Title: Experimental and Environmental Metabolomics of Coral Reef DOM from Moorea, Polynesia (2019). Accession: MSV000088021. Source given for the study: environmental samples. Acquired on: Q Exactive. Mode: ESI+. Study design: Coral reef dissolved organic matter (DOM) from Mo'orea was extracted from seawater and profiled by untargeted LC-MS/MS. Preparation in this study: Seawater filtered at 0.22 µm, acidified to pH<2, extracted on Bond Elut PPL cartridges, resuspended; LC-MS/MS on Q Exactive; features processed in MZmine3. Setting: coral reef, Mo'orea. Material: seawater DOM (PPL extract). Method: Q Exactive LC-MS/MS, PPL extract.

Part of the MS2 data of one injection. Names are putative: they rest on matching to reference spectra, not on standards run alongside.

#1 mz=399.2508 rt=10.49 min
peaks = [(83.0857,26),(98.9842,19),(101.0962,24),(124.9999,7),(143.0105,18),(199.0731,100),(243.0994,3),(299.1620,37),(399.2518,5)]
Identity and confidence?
Neutral formula C18H39O7P ([M+H]+); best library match Tri(butoxyethyl)phosphate, SMILES CCCCOCCOP(=O)(OCCOCCCC)OCCOCCCC. Stereochemistry is not determined. (Organic phosphoric acids and derivatives).
Fragment ions: 83.0857: C6H11+ | 98.9842: H4O4P+ | 101.0962: C6H13O+ from *CCOCCCC | 124.9999: C2H6O4P+ | 143.0105: C2H8O5P+ | 199.0731: C6H16O5P+ | 243.0994: C8H20O6P+ (C10H20O lost) | 299.1620: C12H28O6P+ from *OP(=O)(OCCOCCCC)OCCOCCCC | 399.2518: precursor

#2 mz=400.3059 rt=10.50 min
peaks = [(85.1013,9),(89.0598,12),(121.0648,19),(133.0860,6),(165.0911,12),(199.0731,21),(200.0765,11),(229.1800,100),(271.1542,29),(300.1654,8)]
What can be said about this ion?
Ion C22H42NO5+, likely [M+NH4]+ of C22H38O5; structure open.
Structure candidates for C22H38O5 [M+NH4]+, most likely first: Triton X-45(n=4), CC(C)(C)CC(C)(C)c1ccc(OCCOCCOCCOCCO)cc1 (11%) | something else (89%)
Fragment ions: 85.1013: C6H13+ | 121.0648: C8H9O+ | 165.0911: C10H13O2+ | 229.1800: C13H25O3+ (C9H17NO2 lost) | 271.1542: C14H23O5+ (C8H19N lost)

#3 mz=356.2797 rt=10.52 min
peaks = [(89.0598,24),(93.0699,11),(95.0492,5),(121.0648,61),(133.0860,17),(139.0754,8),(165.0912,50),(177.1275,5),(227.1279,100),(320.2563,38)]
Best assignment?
Ion C20H38NO4+, likely [M+NH4]+ of C20H34O4; structure open. Likely class: Benzene and substituted derivatives.
Structure candidates for C20H34O4 [M+NH4]+, most likely first: CC(C)(C)CC(C)(C)c1ccc(OCCOCCOCCO)cc1 (49%) | something else (51%)
Fragment ions: 93.0699: C7H9+ | 95.0492: C6H7O+ | 121.0648: C8H9O+ | 139.0754: C8H11O2+ | 165.0912: C10H13O2+ (C10H25NO2 lost) | 177.1275: C12H17O+ (C8H21NO3 lost) | 227.1279: C12H19O4+ (C8H19N lost)

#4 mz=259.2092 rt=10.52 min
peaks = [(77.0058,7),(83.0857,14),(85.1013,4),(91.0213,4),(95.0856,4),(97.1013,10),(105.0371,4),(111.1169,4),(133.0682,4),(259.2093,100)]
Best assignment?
Ion C15H31OS+, likely [M+H]+ of C15H30OS; structure open.
Fragment ions: 77.0058: C2H5OS+ (C13H26 lost) | 83.0857: C6H11+ (C9H20OS lost) | 85.1013: C6H13+ (C9H18OS lost) | 91.0213: C3H7OS+ (C12H24 lost) | 95.0856: C7H11+ (C8H20OS lost) | 97.1013: C7H13+ (C8H18OS lost) | 105.0371: C4H9OS+ (C11H22 lost) | 111.1169: C8H15+ (C7H16OS lost) | 133.0682: C6H13OS+ (C9H18 lost) | 259.2093: precursor

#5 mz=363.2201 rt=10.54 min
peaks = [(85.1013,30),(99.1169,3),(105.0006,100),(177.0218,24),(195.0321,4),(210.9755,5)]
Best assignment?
Ion C18H35O5S+, likely [M+H]+ of C18H34O5S; structure open. Likely class: Carboxylic acids and derivatives.
Structure candidates for C18H34O5S [M+H]+, most likely first: CCCCCCCCCCCCOC(=O)CCS(=O)CCC(=O)O (in silico) (12%) | something else (88%)
Fragment ions: 85.1013: C6H13+ | 105.0006: C3H5O2S+ | 177.0218: C6H9O4S+ (C12H26O lost)

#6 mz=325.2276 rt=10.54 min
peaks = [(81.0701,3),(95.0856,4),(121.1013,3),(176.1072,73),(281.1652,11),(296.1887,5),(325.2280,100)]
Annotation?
The ion is C21H29N2O+. Likely class: Benzene and substituted derivatives.
Fragment ions: 95.0856: C7H11+ | 176.1072: C11H14NO+ (C10H15N lost) | 281.1652: C18H21N2O+ (C3H8 lost) | 325.2280: precursor

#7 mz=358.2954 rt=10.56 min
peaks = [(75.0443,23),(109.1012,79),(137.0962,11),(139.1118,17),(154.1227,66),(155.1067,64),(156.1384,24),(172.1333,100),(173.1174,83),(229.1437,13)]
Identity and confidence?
The ion is C20H40NO4+.
Fragment ions: 75.0443: C3H7O2+ | 109.1012: C8H13+ | 137.0962: C9H13O+ | 139.1118: C9H15O+ | 154.1227: C9H16NO+ | 155.1067: C9H15O2+ | 156.1384: C9H18NO+ | 172.1333: C9H18NO2+ (C11H22O2 lost) | 173.1174: C9H17O3+ (C11H23NO lost) | 229.1437: C12H21O4+ (C8H19N lost)

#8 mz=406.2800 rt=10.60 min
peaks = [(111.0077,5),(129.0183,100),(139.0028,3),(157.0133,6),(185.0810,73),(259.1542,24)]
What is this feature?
Ion C20H40NO7+, likely [M+NH4]+ of C20H36O7; structure open. Likely class: Carboxylic acids and derivatives.
Structure candidates for C20H36O7 [M+NH4]+, most likely first: CCCCCCOC(=O)C(O)(CC(=O)OCCCC)CC(=O)OCCCC (28%) | CCCCCCOC(=O)CC(O)(CC(=O)OCCCC)C(=O)OCCCC (in silico) (15%) | tributyl 2-ethoxypropane-1,2,3-tricarboxylate, CCCCOC(=O)CC(CC(=O)OCCCC)(OCC)C(=O)OCCCC (4%) | something else (53%)
Fragment ions: 111.0077: C5H3O3+ | 129.0183: C5H5O4+ | 157.0133: C6H5O5+ | 185.0810: C9H13O4+ | 259.1542: C13H23O5+ (C7H17NO2 lost)

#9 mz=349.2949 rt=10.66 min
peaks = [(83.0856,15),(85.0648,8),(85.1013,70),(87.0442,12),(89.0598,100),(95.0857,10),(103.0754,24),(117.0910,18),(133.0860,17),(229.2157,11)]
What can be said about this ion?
Ion C19H41O5+, likely [M+H]+ of C19H40O5; structure open. Likely class: Organooxygen compounds.
Fragment ions: 83.0856: C6H11+ | 85.0648: C5H9O+ | 85.1013: C6H13+ | 87.0442: C4H7O2+ | 95.0857: C7H11+ | 103.0754: C5H11O2+ | 117.0910: C6H13O2+ | 229.2157: C14H29O2+ (C5H12O3 lost)

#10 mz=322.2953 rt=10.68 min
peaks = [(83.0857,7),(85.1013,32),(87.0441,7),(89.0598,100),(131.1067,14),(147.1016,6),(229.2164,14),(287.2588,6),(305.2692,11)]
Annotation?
Ion C17H40NO4+, likely [M+NH4]+ of C17H36O4; structure open. Likely class: Organooxygen compounds.
Structure candidates for C17H36O4 [M+NH4]+, most likely first: CCCCCCCCCCOCCOCCOCC(C)O (in silico) (16%) | something else (84%)
Fragment ions: 83.0857: C6H11+ | 85.1013: C6H13+ | 87.0441: C4H7O2+ | 131.1067: C7H15O2+ (C10H25NO2 lost) | 147.1016: C7H15O3+ (C10H25NO lost) | 229.2164: C14H29O2+ (C3H11NO2 lost) | 287.2588: C17H35O3+ (H2O + NH3 lost) | 305.2692: C17H37O4+ (NH3 lost)

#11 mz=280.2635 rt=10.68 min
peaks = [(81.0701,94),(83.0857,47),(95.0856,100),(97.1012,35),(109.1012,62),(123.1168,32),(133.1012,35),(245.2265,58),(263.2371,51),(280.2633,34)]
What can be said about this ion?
The ion is C18H34NO+. Likely class: Fatty Acyls.
Fragment ions: 81.0701: C6H9+ (C12H25NO lost) | 83.0857: C6H11+ (C12H23NO lost) | 95.0856: C7H11+ (C11H23NO lost) | 97.1012: C7H13+ (C11H21NO lost) | 109.1012: C8H13+ (C10H21NO lost) | 123.1168: C9H15+ (C9H19NO lost) | 133.1012: C10H13+ (C8H21NO lost) | 245.2265: C18H29+ (H2O + NH3 lost) | 263.2371: C18H31O+ (NH3 lost) | 280.2633: precursor

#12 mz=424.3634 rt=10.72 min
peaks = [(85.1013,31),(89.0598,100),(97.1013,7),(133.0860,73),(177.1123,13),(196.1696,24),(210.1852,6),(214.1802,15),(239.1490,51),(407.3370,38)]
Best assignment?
The ion is C22H50NO6+. Likely class: Organooxygen compounds.
Fragment ions: 85.1013: C6H13+ | 97.1013: C7H13+ | 196.1696: C12H22NO+ | 210.1852: C13H24NO+ | 214.1802: C12H24NO2+ | 239.1490: C10H23O6+ (C12H27N lost) | 407.3370: C22H47O6+ (NH3 lost)

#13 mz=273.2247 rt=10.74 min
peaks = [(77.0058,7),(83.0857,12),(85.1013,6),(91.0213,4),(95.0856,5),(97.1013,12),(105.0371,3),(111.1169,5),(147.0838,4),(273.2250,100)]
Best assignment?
Ion C16H33OS+, likely [M+H]+ of C16H32OS; structure open.
Fragment ions: 77.0058: C2H5OS+ (C14H28 lost) | 83.0857: C6H11+ (C10H22OS lost) | 85.1013: C6H13+ (C10H20OS lost) | 91.0213: C3H7OS+ (C13H26 lost) | 95.0856: C7H11+ (C9H22OS lost) | 97.1013: C7H13+ (C9H20OS lost) | 105.0371: C4H9OS+ (C12H24 lost) | 111.1169: C8H15+ (C8H18OS lost) | 147.0838: C7H15OS+ (C9H18 lost) | 273.2250: precursor

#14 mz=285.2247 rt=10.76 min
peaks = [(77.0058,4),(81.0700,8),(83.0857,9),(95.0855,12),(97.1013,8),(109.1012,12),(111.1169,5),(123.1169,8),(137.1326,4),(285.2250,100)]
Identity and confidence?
Ion C17H33OS+, likely [M+H]+ of C17H32OS; structure open.
Fragment ions: 77.0058: C2H5OS+ | 81.0700: C6H9+ | 83.0857: C6H11+ | 95.0855: C7H11+ (C10H22OS lost) | 97.1013: C7H13+ (C10H20OS lost) | 109.1012: C8H13+ (C9H20OS lost) | 111.1169: C8H15+ (C9H18OS lost) | 123.1169: C9H15+ (C8H18OS lost) | 137.1326: C10H17+ (C7H16OS lost) | 285.2250: precursor

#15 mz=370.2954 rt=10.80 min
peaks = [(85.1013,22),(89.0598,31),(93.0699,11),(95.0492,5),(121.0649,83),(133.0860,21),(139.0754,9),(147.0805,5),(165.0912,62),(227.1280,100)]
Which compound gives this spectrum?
Ion C21H40NO4+, likely [M+NH4]+ of C21H36O4; structure open. Likely class: Phenol ethers.
Structure candidates for C21H36O4 [M+NH4]+, most likely first: CCCCCCC(C)(C)c1ccc(OCCOCCOCCO)cc1 (29%) | something else (71%)
Fragment ions: 85.1013: C6H13+ | 93.0699: C7H9+ | 95.0492: C6H7O+ | 121.0649: C8H9O+ | 139.0754: C8H11O2+ | 147.0805: C10H11O+ | 165.0912: C10H13O2+ | 227.1280: C12H19O4+ (C9H21N lost)

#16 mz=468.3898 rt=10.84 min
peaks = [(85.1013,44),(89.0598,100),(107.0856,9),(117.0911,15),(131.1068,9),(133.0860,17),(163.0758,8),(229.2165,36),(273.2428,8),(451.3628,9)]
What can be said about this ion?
Ion C24H54NO7+, likely [M+NH4]+ of C24H50O7; structure open. Likely class: Organooxygen compounds.
Fragment ions: 85.1013: C6H13+ | 107.0856: C8H11+ | 117.0911: C6H13O2+ | 131.1068: C7H15O2+ | 163.0758: C10H11O2+ | 229.2165: C14H29O2+ | 451.3628: C24H51O7+ (NH3 lost)

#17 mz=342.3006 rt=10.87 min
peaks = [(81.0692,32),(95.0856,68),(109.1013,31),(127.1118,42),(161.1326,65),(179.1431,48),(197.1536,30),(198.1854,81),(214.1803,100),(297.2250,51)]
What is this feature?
The ion is C20H40NO3+.
Fragment ions: 81.0692: C6H9+ | 95.0856: C7H11+ | 109.1013: C8H13+ | 127.1118: C8H15O+ | 161.1326: C12H17+ (C8H23NO3 lost) | 179.1431: C12H19O+ (C8H21NO2 lost) | 197.1536: C12H21O2+ (C8H19NO lost) | 198.1854: C12H24NO+ (C8H16O2 lost) | 214.1803: C12H24NO2+ (C8H16O lost)

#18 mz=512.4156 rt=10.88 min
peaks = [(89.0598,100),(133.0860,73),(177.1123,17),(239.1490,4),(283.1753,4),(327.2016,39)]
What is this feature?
Ion C26H58NO8+, likely [M+NH4]+ of C26H54O8; structure open. Likely class: Organooxygen compounds.
Structure candidates for C26H54O8 [M+NH4]+, most likely first: Dodecylheptaglycol, CCCCCCCCCCCCOCCOCCOCCOCCOCCOCCOCCO (30%) | CCCCCCCCCCC(C)OCCOCCOCCOCCOCCOCCOCCO (in silico) (5%) | something else (65%)
Fragment ions: 89.0598: C4H9O2+ | 133.0860: C6H13O3+ | 177.1123: C8H17O4+ | 327.2016: C14H31O8+ (C12H27N lost)

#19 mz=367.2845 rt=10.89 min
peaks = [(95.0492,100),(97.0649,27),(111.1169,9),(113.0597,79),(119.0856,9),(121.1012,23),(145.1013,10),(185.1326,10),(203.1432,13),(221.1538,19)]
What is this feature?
The ion is C22H39O4+.
Fragment ions: 95.0492: C6H7O+ | 97.0649: C6H9O+ | 111.1169: C8H15+ | 113.0597: C6H9O2+ | 119.0856: C9H11+ | 121.1012: C9H13+ | 145.1013: C11H13+ | 185.1326: C14H17+ (C8H22O4 lost) | 221.1538: C14H21O2+ (C8H18O2 lost)

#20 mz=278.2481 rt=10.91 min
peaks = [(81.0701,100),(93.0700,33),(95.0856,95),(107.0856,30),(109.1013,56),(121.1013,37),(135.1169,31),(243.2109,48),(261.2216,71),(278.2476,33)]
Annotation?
The ion is C18H32NO+.
Fragment ions: 81.0701: C6H9+ (C12H23NO lost) | 93.0700: C7H9+ (C11H23NO lost) | 95.0856: C7H11+ (C11H21NO lost) | 107.0856: C8H11+ (C10H21NO lost) | 109.1013: C8H13+ (C10H19NO lost) | 121.1013: C9H13+ (C9H19NO lost) | 135.1169: C10H15+ (C8H17NO lost) | 243.2109: C18H27+ (H2O + NH3 lost) | 261.2216: C18H29O+ (NH3 lost) | 278.2476: precursor

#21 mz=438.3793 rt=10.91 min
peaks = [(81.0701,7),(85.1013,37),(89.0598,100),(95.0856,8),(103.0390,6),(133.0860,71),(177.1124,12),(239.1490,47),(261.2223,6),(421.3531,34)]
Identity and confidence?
Ion C23H52NO6+, likely [M+NH4]+ of C23H48O6; structure open. Likely class: Organooxygen compounds.
Structure candidates for C23H48O6 [M+NH4]+, most likely first: 2-[2-[2-[2-(2-tridecoxyethoxy)ethoxy]ethoxy]ethoxy]ethanol, CCCCCCCCCCCCCOCCOCCOCCOCCOCCO (30%) | something else (70%)
Fragment ions: 81.0701: C6H9+ | 85.1013: C6H13+ | 95.0856: C7H11+ | 103.0390: C4H7O3+ | 239.1490: C10H23O6+ (C13H29N lost) | 421.3531: C23H49O6+ (NH3 lost)

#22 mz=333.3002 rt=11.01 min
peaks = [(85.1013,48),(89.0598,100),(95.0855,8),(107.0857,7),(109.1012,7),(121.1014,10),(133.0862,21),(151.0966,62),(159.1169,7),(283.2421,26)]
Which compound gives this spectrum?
The ion is C19H41O4+. Likely class: Organooxygen compounds. May be an in-source fragment.
Fragment ions: 85.1013: C6H13+ | 95.0855: C7H11+ | 107.0857: C8H11+ | 109.1012: C8H13+ | 121.1014: C9H13+ | 151.0966: C6H15O4+ (C13H26 lost)

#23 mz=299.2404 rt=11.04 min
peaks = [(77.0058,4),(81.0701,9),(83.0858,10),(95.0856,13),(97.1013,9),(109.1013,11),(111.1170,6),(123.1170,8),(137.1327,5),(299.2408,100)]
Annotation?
Ion C18H35OS+, likely [M+H]+ of C18H34OS; structure open.
Fragment ions: 77.0058: C2H5OS+ | 81.0701: C6H9+ | 83.0858: C6H11+ | 95.0856: C7H11+ | 97.1013: C7H13+ | 109.1013: C8H13+ (C10H22OS lost) | 111.1170: C8H15+ (C10H20OS lost) | 123.1170: C9H15+ (C9H20OS lost) | 137.1327: C10H17+ (C8H18OS lost) | 299.2408: precursor

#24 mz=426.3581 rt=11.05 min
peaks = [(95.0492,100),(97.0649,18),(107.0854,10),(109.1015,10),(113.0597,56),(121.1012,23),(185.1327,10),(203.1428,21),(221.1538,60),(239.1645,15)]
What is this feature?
Best ion formula, uncertain: C25H48NO4+.
Fragment ions: 95.0492: C6H7O+ | 97.0649: C6H9O+ | 107.0854: C8H11+ | 109.1015: C8H13+ | 113.0597: C6H9O2+ | 121.1012: C9H13+ | 185.1327: C14H17+ | 203.1428: C14H19O+ | 221.1538: C14H21O2+ | 239.1645: C14H23O3+ (C11H25NO lost)

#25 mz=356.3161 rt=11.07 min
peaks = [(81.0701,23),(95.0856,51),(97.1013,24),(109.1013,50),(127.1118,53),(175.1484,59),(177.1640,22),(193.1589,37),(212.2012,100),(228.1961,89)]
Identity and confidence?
The ion is C21H42NO3+.
Fragment ions: 81.0701: C6H9+ | 95.0856: C7H11+ | 97.1013: C7H13+ | 109.1013: C8H13+ | 127.1118: C8H15O+ | 175.1484: C13H19+ (C8H23NO3 lost) | 177.1640: C13H21+ (C8H21NO3 lost) | 193.1589: C13H21O+ (C8H21NO2 lost) | 212.2012: C13H26NO+ (C8H16O2 lost) | 228.1961: C13H26NO2+ (C8H16O lost)

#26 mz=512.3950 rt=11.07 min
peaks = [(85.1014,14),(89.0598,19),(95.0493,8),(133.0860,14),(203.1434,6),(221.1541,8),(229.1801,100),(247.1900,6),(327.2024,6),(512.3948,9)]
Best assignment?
Best ion formula, uncertain: C29H54NO6+.
Fragment ions: 85.1014: C6H13+ | 95.0493: C6H7O+ | 203.1434: C14H19O+ | 221.1541: C14H21O2+ | 229.1801: C13H25O3+ | 247.1900: C13H27O4+ | 512.3948: precursor

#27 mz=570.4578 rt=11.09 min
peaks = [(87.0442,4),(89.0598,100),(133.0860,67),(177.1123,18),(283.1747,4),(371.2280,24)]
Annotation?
Ion C29H64NO9+, likely [M+NH4]+ of C29H60O9; structure open. Likely class: Organooxygen compounds.
Structure candidates for C29H60O9 [M+NH4]+, most likely first: CCCCCCCCCCCC(C)OCCOCCOCCOCCOCCOCCOCCOCCO (26%) | CCCCCCCCCCCCCOCCOCCOCCOCCOCCOCCOCCOCCO (14%) | CCCCCCCCCCC(CC)OCCOCCOCCOCCOCCOCCOCCOCCO (in silico) (4%) | CCCCCCC(CCCCCC)OCCOCCOCCOCCOCCOCCOCCOCCO (in silico) (3%) | something else (53%)
Fragment ions: 87.0442: C4H7O2+ | 89.0598: C4H9O2+ | 133.0860: C6H13O3+ | 177.1123: C8H17O4+ | 371.2280: C16H35O9+ (C13H29N lost)

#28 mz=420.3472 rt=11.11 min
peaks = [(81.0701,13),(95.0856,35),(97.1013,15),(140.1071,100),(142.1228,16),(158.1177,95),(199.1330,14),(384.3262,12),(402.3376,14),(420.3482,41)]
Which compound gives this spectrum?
Ion C26H46NO3+, likely [M+H]+ of C26H45NO3; structure open.
Fragment ions: 81.0701: C6H9+ | 95.0856: C7H11+ | 97.1013: C7H13+ | 140.1071: C8H14NO+ | 142.1228: C8H16NO+ | 158.1177: C8H16NO2+ | 199.1330: C11H19O3+ | 384.3262: C26H42NO+ (2 H2O lost) | 402.3376: C26H44NO2+ (H2O lost) | 420.3482: precursor

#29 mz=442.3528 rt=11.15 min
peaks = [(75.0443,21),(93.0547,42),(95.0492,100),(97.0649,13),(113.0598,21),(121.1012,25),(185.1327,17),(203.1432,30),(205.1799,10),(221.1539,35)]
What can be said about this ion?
Ion C25H48NO5+, likely [M+NH4]+ of C25H44O5; structure open.
Fragment ions: 75.0443: C3H7O2+ | 93.0547: C3H9O3+ | 95.0492: C6H7O+ | 97.0649: C6H9O+ | 113.0598: C6H9O2+ | 121.1012: C9H13+ | 185.1327: C14H17+ | 203.1432: C14H19O+ | 205.1799: C11H25O3+ | 221.1539: C14H21O2+

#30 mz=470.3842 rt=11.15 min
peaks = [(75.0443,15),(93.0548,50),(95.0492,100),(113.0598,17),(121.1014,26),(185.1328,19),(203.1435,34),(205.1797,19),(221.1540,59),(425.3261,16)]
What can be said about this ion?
The ion is C27H52NO5+.
Fragment ions: 75.0443: C3H7O2+ | 93.0548: C3H9O3+ | 95.0492: C6H7O+ | 113.0598: C6H9O2+ | 121.1014: C9H13+ | 185.1328: C14H17+ | 203.1435: C14H19O+ | 205.1797: C11H25O3+ | 221.1540: C14H21O2+ | 425.3261: C25H45O5+ (C2H7N lost)
